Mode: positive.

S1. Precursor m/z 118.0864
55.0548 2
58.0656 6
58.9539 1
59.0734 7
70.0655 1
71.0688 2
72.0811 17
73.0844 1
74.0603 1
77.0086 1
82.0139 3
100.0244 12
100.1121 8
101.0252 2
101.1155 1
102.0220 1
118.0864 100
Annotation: Composition C5H12NO2+; not identified further. Likely class: Carboxylic acids and derivatives. (p = 0.99). tR 13 s.
Peak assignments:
55.0548 C4H7+ (CH5NO2 lost)
58.0656 C3H8N+ (C2H4O2 lost)
70.0655 C4H8N+ (CH4O2 lost)
72.0811 C4H10N+ (CH2O2 lost)
118.0864 C5H12NO2+ (precursor)

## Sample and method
Sample origin: Homo sapiens
Mass spectrometer: Q Exactive
Study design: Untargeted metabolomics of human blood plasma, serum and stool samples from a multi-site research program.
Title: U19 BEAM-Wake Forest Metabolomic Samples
